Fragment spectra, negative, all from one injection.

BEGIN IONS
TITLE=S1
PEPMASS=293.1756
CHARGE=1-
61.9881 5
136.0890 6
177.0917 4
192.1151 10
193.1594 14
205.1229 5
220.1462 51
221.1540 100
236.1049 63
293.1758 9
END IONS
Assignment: Unknown. Retention time: 251 s. CE 35.

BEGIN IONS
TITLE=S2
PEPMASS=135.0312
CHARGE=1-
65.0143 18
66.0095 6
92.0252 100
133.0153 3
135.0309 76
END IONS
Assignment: The ion is C5H3N4O-. Retention time: 252 s. CE 35.
Annotated peaks: 65.0143 C3HN2- loss of C2H2N2O | 92.0252 C4H2N3- loss of HNCO | 135.0309 C5H3N4O- precursor

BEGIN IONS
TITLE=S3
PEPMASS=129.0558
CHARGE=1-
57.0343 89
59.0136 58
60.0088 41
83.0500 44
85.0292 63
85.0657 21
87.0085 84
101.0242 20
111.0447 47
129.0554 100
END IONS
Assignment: The ion is C6H9O3-. Retention time: 253 s. CE 35.
Annotated peaks: 57.0343 C3H5O- loss of C3H4O2 | 59.0136 C2H3O2- loss of C4H6O | 83.0500 C5H7O- loss of CH2O2 | 85.0292 C4H5O2- loss of C2H4O | 85.0657 C5H9O- loss of CO2 | 87.0085 C3H3O3- loss of C3H6 | 101.0242 C4H5O3- loss of C2H4 | 111.0447 C6H7O2- loss of H2O | 129.0554 C6H9O3- precursor

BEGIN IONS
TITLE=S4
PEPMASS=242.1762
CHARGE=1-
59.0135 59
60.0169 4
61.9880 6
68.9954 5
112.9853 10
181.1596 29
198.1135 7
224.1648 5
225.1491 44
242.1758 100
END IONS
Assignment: The ion is C13H24NO3-. Retention time: 254 s. CE 35.
Annotated peaks: 59.0135 C2H3O2- | 181.1596 C12H21O- loss of CH3NO2 | 198.1135 C10H16NO3- loss of C3H8 | 224.1648 C13H22NO2- loss of H2O | 225.1491 C13H21O3- loss of NH3 | 242.1758 C13H24NO3- precursor

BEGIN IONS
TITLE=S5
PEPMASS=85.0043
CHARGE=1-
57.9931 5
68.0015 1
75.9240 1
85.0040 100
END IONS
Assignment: Ion C2HN2O2-, likely [M-H]- of C2H2N2O2; structure open. Retention time: 255 s. CE 35.
Annotated peaks: 57.9931 CNO2- loss of HCN | 68.0015 C2N2O-• | 85.0040 C2HN2O2- precursor
Candidates for C2H2N2O2 [M-H]-, with the chance of each: 1-cyano-N-hydroxyformamide, N#CC(=O)NO 0.25 | other 0.75

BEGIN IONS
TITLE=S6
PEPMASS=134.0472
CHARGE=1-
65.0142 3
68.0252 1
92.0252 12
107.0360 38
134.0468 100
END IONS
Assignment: C5H5N5, seen as [M-H]-; assigned to Adenine, Nc1nc[nH]c2ncnc1-2. Retention time: 255 s. CE 35.
Annotated peaks: 65.0142 C3HN2- loss of C2H3N3 | 92.0252 C4H2N3- loss of CH2N2 | 107.0360 C4H3N4- loss of HCN | 134.0468 C5H4N5- precursor
Candidates for C5H5N5 [M-H]-, with the chance of each: Adenine, Nc1nc[nH]c2ncnc1-2 0.95 | other 0.05

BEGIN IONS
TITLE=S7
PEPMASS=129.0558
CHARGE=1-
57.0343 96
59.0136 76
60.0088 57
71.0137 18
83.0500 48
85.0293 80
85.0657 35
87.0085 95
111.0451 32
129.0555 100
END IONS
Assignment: The ion is C6H9O3-. Retention time: 258 s. CE 35.
Annotated peaks: 57.0343 C3H5O- loss of C3H4O2 | 59.0136 C2H3O2- loss of C4H6O | 71.0137 C3H3O2- loss of C3H6O | 83.0500 C5H7O- loss of CH2O2 | 85.0293 C4H5O2- loss of C2H4O | 85.0657 C5H9O- loss of CO2 | 87.0085 C3H3O3- loss of C3H6 | 111.0451 C6H7O2- loss of H2O | 129.0555 C6H9O3- precursor

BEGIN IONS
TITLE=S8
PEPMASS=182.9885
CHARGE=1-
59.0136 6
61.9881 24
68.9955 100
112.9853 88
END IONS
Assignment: The ion is C3HF6O2-. Retention time: 259 s. CE 35.
Annotated peaks: 68.9955 CF3- | 112.9853 C2F3O2- loss of CHF3

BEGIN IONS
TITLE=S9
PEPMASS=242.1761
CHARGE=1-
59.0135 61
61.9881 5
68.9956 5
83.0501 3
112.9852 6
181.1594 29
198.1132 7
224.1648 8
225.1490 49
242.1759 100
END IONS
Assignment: Ion C13H24NO3-, likely [M-H]- of C13H25NO3; structure open. Class: Fatty Acyls. Retention time: 259 s. CE 35.
Annotated peaks: 59.0135 C2H3O2- | 83.0501 C5H7O- | 181.1594 C12H21O- loss of CH3NO2 | 198.1132 C10H16NO3- loss of C3H8 | 224.1648 C13H22NO2- loss of H2O | 225.1490 C13H21O3- loss of NH3 | 242.1759 C13H24NO3- precursor
Candidates for C13H25NO3 [M-H]-, with the chance of each: 13-amino-13-oxotridecanoic acid, NC(=O)CCCCCCCCCCCC(=O)O (in silico) 0.07 | 2-amino-4-oxotridecanoic acid, CCCCCCCCCC(=O)CC(N)C(=O)O 0.04 | other 0.89

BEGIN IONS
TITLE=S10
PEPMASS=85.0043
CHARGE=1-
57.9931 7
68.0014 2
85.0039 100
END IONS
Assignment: Ion C2HN2O2-, likely [M-H]- of C2H2N2O2; structure open. Retention time: 259 s. CE 35.
Annotated peaks: 57.9931 CNO2- loss of HCN | 68.0014 C2N2O-• | 85.0039 C2HN2O2- precursor
Candidates for C2H2N2O2 [M-H]-, with the chance of each: 1-cyano-N-hydroxyformamide, N#CC(=O)NO 0.50 | Furoxan, [O-][n+]1ccno1 0.07 | other 0.43

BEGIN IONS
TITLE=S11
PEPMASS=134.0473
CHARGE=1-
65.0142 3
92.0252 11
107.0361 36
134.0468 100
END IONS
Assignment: C5H5N5, seen as [M-H]-; assigned to Adenine, Nc1nc[nH]c2ncnc1-2. Retention time: 260 s. CE 35.
Annotated peaks: 65.0142 C3HN2- loss of C2H3N3 | 92.0252 C4H2N3- loss of CH2N2 | 107.0361 C4H3N4- loss of HCN | 134.0468 C5H4N5- precursor
Candidates for C5H5N5 [M-H]-, with the chance of each: Adenine, Nc1nc[nH]c2ncnc1-2 0.95 | other 0.05

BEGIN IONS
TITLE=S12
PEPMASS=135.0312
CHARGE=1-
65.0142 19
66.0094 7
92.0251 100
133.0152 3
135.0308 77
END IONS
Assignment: The ion is C5H3N4O-. Class: Imidazopyrimidines. Retention time: 260 s. CE 35.
Annotated peaks: 65.0142 C3HN2- loss of C2H2N2O | 92.0251 C4H2N3- loss of HNCO | 135.0308 C5H3N4O- precursor

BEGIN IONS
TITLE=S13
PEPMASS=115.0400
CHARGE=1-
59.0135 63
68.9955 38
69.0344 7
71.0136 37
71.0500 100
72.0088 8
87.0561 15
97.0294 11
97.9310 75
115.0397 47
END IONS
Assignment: The ion is C5H7O3-. Retention time: 262 s. CE 35.
Annotated peaks: 59.0135 C2H3O2- loss of C3H4O | 69.0344 C4H5O- loss of CH2O2 | 71.0136 C3H3O2- loss of C2H4O | 71.0500 C4H7O- loss of CO2 | 97.0294 C5H5O2- loss of H2O | 115.0397 C5H7O3- precursor

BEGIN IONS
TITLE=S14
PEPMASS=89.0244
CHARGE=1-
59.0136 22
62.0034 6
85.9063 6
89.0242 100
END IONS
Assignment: Ion C3H5O3-, likely [M-H]- of C3H6O3; structure open. Retention time: 262 s. CE 35.
Annotated peaks: 59.0136 C2H3O2- loss of CH2O | 89.0242 C3H5O3- precursor
Candidates for C3H6O3 [M-H]-, with the chance of each: 3-hydroxypropionic acid, O=C(O)CCO 0.36 | 3-(hydroxymethyl)oxiran-2-ol, OCC1OC1O 0.11 | Methoxyacetic acid, COCC(=O)O 0.10 | other 0.43

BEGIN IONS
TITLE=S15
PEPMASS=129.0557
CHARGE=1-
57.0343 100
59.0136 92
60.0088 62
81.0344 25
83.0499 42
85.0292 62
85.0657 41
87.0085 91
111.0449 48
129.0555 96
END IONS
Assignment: The ion is C6H9O3-. Retention time: 263 s. CE 35.
Annotated peaks: 57.0343 C3H5O- loss of C3H4O2 | 59.0136 C2H3O2- loss of C4H6O | 81.0344 C5H5O- loss of CH4O2 | 83.0499 C5H7O- loss of CH2O2 | 85.0292 C4H5O2- loss of C2H4O | 85.0657 C5H9O- loss of CO2 | 87.0085 C3H3O3- loss of C3H6 | 111.0449 C6H7O2- loss of H2O | 129.0555 C6H9O3- precursor

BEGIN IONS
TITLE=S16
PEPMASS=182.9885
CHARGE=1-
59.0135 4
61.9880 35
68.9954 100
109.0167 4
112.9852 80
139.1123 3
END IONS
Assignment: The ion is C3HF6O2-. Class: Organooxygen compounds. Retention time: 263 s. CE 35.
Annotated peaks: 68.9954 CF3- | 112.9852 C2F3O2- loss of CHF3

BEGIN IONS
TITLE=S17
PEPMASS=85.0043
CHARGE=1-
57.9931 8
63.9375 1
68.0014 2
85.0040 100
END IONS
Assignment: Ion C2HN2O2-, likely [M-H]- of C2H2N2O2; structure open. Retention time: 264 s. CE 35.
Annotated peaks: 57.9931 CNO2- loss of HCN | 68.0014 C2N2O-• | 85.0040 C2HN2O2- precursor
Candidates for C2H2N2O2 [M-H]-, with the chance of each: 1-cyano-N-hydroxyformamide, N#CC(=O)NO 0.26 | other 0.74

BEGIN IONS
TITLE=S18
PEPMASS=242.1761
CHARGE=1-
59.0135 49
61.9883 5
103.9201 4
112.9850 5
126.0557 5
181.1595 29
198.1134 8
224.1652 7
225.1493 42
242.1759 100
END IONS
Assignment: The ion is C13H24NO3-. Retention time: 264 s. CE 35.
Annotated peaks: 59.0135 C2H3O2- | 126.0557 C6H8NO2- | 181.1595 C12H21O- loss of CH3NO2 | 198.1134 C10H16NO3- loss of C3H8 | 224.1652 C13H22NO2- loss of H2O | 225.1493 C13H21O3- loss of NH3 | 242.1759 C13H24NO3- precursor

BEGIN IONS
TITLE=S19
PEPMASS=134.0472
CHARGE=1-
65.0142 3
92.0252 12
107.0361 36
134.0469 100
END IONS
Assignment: C5H5N5, seen as [M-H]-; assigned to Adenine, Nc1nc[nH]c2ncnc1-2. Retention time: 265 s. CE 35.
Annotated peaks: 65.0142 C3HN2- loss of C2H3N3 | 92.0252 C4H2N3- loss of CH2N2 | 107.0361 C4H3N4- loss of HCN | 134.0469 C5H4N5- precursor
Candidates for C5H5N5 [M-H]-, with the chance of each: Adenine, Nc1nc[nH]c2ncnc1-2 0.95 | other 0.05

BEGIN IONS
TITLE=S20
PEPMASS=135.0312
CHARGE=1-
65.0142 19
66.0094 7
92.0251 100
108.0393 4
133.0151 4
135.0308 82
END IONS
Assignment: The ion is C5H3N4O-. Retention time: 265 s. CE 35.
Annotated peaks: 65.0142 C3HN2- loss of C2H2N2O | 92.0251 C4H2N3- loss of HNCO | 135.0308 C5H3N4O- precursor

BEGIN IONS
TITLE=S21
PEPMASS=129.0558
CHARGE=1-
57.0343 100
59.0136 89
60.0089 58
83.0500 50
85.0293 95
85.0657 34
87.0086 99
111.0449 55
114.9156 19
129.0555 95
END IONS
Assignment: The ion is C6H9O3-. Retention time: 269 s. CE 35.
Annotated peaks: 57.0343 C3H5O- loss of C3H4O2 | 59.0136 C2H3O2- loss of C4H6O | 83.0500 C5H7O- loss of CH2O2 | 85.0293 C4H5O2- loss of C2H4O | 85.0657 C5H9O- loss of CO2 | 87.0086 C3H3O3- loss of C3H6 | 111.0449 C6H7O2- loss of H2O | 129.0555 C6H9O3- precursor

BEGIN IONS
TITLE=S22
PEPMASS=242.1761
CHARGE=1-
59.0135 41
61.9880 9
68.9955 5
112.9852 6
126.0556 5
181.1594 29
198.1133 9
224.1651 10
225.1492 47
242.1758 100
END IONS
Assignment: The ion is C13H24NO3-. Retention time: 269 s. CE 35.
Annotated peaks: 59.0135 C2H3O2- | 126.0556 C6H8NO2- | 181.1594 C12H21O- loss of CH3NO2 | 198.1133 C10H16NO3- loss of C3H8 | 224.1651 C13H22NO2- loss of H2O | 225.1492 C13H21O3- loss of NH3 | 242.1758 C13H24NO3- precursor

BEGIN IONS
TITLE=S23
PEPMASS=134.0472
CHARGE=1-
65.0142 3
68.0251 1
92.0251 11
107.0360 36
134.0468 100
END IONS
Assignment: Level 2: Adenine | C5H5N5 | [M-H]- | Nc1ncnc2[nH]cnc12. Retention time: 269 s. CE 35.
Annotated peaks: 65.0142 C3HN2- loss of C2H3N3 | 92.0251 C4H2N3- loss of CH2N2 | 107.0360 C4H3N4- loss of HCN | 134.0468 C5H4N5- precursor

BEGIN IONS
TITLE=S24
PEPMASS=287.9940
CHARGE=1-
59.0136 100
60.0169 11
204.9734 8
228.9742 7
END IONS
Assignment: No confident match or formula. Retention time: 270 s. CE 35.

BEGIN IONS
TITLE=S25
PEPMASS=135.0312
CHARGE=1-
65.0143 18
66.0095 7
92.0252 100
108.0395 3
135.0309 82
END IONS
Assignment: The ion is C5H3N4O-. Class: Imidazopyrimidines. Retention time: 270 s. CE 35.
Annotated peaks: 65.0143 C3HN2- loss of C2H2N2O | 92.0252 C4H2N3- loss of HNCO | 135.0309 C5H3N4O- precursor

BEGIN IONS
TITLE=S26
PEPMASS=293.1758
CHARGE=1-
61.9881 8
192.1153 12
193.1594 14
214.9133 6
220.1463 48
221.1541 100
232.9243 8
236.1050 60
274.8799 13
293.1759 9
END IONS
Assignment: No confident match or formula. Retention time: 271 s. CE 35.

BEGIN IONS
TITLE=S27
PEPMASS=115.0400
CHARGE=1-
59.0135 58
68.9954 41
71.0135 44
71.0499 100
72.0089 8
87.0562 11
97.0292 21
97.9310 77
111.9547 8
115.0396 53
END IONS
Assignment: The ion is C5H7O3-. Retention time: 272 s. CE 35.
Annotated peaks: 59.0135 C2H3O2- loss of C3H4O | 71.0135 C3H3O2- loss of C2H4O | 71.0499 C4H7O- loss of CO2 | 97.0292 C5H5O2- loss of H2O | 115.0396 C5H7O3- precursor

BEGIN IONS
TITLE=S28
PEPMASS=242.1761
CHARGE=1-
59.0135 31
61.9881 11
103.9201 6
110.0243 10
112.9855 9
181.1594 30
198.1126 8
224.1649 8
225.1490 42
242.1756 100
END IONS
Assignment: The ion is C13H24NO3-. Retention time: 273 s. CE 35.
Annotated peaks: 59.0135 C2H3O2- | 110.0243 C5H4NO2- | 181.1594 C12H21O- loss of CH3NO2 | 198.1126 C10H16NO3- loss of C3H8 | 224.1649 C13H22NO2- loss of H2O | 225.1490 C13H21O3- loss of NH3 | 242.1756 C13H24NO3- precursor

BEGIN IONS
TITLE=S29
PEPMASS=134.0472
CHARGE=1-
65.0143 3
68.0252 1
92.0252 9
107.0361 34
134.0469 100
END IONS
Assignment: Neutral formula C5H5N5 ([M-H]-); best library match Adenine, SMILES Nc1ncnc2[nH]cnc12. Retention time: 274 s. CE 35.
Annotated peaks: 65.0143 C3HN2- loss of C2H3N3 | 92.0252 C4H2N3- loss of CH2N2 | 107.0361 C4H3N4- loss of HCN | 134.0469 C5H4N5- precursor

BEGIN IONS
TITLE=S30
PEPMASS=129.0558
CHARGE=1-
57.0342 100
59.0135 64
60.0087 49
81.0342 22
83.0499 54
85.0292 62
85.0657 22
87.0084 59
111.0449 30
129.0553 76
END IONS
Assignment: The ion is C6H9O3-. Retention time: 275 s. CE 35.
Annotated peaks: 57.0342 C3H5O- loss of C3H4O2 | 59.0135 C2H3O2- loss of C4H6O | 81.0342 C5H5O- loss of CH4O2 | 83.0499 C5H7O- loss of CH2O2 | 85.0292 C4H5O2- loss of C2H4O | 85.0657 C5H9O- loss of CO2 | 87.0084 C3H3O3- loss of C3H6 | 111.0449 C6H7O2- loss of H2O | 129.0553 C6H9O3- precursor

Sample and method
Organism or sample type: Homo sapiens
MS platform: Thermo Orbitrap Fusion Lumos Tribrid
Study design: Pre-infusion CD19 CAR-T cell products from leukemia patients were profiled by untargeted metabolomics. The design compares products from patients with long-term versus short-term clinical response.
Method: HILIC negative mode
Material: pre-infusion CD19 CAR-T cells
Clinical group: leukemia
Sample metadata: sample source: CAR-T cells; outcome: Long term responders
Data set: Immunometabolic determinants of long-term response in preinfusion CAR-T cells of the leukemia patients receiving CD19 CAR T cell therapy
